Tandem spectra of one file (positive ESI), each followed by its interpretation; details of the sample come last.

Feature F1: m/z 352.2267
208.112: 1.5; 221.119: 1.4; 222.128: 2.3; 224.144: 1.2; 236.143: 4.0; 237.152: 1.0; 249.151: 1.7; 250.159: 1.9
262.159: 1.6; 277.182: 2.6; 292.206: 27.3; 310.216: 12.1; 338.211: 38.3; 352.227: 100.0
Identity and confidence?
Ion C23H30NO2+, likely [M+H]+ of C23H29NO2; structure open. Elutes at 675 s.
Peak formulas, by exact mass: 222.128: C16H16N+; 236.143: C17H18N+; 250.159: C18H20N+; 262.159: C19H20N+ (loss of C4H10O2); 292.206: C21H26N+ (loss of C2H4O2); 310.216: C21H28NO+ (loss of C2H2O); 338.211: C22H28NO2+ (loss of CH2); 352.227: C23H30NO2+ precursor

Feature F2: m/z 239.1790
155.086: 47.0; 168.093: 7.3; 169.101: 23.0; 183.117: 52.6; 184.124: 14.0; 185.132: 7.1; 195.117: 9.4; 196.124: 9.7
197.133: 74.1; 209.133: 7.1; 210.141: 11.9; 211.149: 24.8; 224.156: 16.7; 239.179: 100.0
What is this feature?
Ion formula probably C18H23+. Elutes at 670 s.
Peak formulas, by exact mass: 155.086: C12H11+ (loss of C6H12); 169.101: C13H13+ (loss of C5H10); 183.117: C14H15+ (loss of C4H8); 184.124: C14H16+•; 185.132: C14H17+ (loss of C4H6); 195.117: C15H15+ (loss of C3H8); 196.124: C15H16+•; 197.133: C15H17+ (loss of C3H6); 209.133: C16H17+ (loss of C2H6); 210.141: C16H18+•; 211.149: C16H19+ (loss of C2H4); 224.156: C17H20+•; 239.179: C18H23+ precursor

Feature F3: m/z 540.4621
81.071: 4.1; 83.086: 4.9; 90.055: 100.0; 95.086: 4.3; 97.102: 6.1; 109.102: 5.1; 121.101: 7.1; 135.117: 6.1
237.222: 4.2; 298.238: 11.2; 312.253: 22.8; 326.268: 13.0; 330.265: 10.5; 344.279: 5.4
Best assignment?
Ion C32H62NO5+, likely [M+H]+ of C32H61NO5; structure open. Likely class: Carboxylic acids and derivatives. Elutes at 716 s.
Peak formulas, by exact mass: 81.071: C6H9+; 83.086: C6H11+; 90.055: C3H8NO2+; 95.086: C7H11+; 97.102: C7H13+; 109.102: C8H13+; 121.101: C9H13+; 135.117: C10H15+; 237.222: C16H29O+; 298.238: C17H32NO3+; 312.253: C18H34NO3+; 330.265: C18H36NO4+

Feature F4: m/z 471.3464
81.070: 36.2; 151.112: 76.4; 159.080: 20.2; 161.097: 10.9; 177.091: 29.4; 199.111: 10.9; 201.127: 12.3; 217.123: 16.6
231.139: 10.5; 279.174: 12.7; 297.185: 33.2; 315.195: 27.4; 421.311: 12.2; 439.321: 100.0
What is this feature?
Composition C30H47O4+; not identified further. Elutes at 669 s.
Peak formulas, by exact mass: 81.070: C6H9+; 151.112: C10H15O+; 159.080: C11H11O+; 161.097: C11H13O+; 177.091: C11H13O2+; 199.111: C14H15O+; 201.127: C14H17O+; 217.123: C14H17O2+; 231.139: C15H19O2+; 297.185: C20H25O2+; 315.195: C20H27O3+; 421.311: C29H41O2+ (loss of CH6O2); 439.321: C29H43O3+ (loss of CH4O)

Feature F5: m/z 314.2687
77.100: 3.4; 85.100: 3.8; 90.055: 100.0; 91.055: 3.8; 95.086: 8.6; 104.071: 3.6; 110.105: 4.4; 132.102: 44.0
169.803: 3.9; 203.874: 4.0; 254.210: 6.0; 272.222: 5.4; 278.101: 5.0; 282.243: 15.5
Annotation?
Ion C18H36NO3+, likely [M+H]+ of C18H35NO3; structure open. Likely class: Carboxylic acids and derivatives. Elutes at 658 s.
Peak formulas, by exact mass: 90.055: C3H8NO2+; 95.086: C7H11+; 132.102: C6H14NO2+; 272.222: C15H30NO3+ (loss of C3H6); 282.243: C17H32NO2+ (loss of CH4O)

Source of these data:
Source given for the study: environmental samples
MS platform: Q Exactive
Sample: material: seawater dissolved organic matter; setting: California Current Ecosystem, open ocean; extract: solid-phase extraction, PPL cartridge
Study: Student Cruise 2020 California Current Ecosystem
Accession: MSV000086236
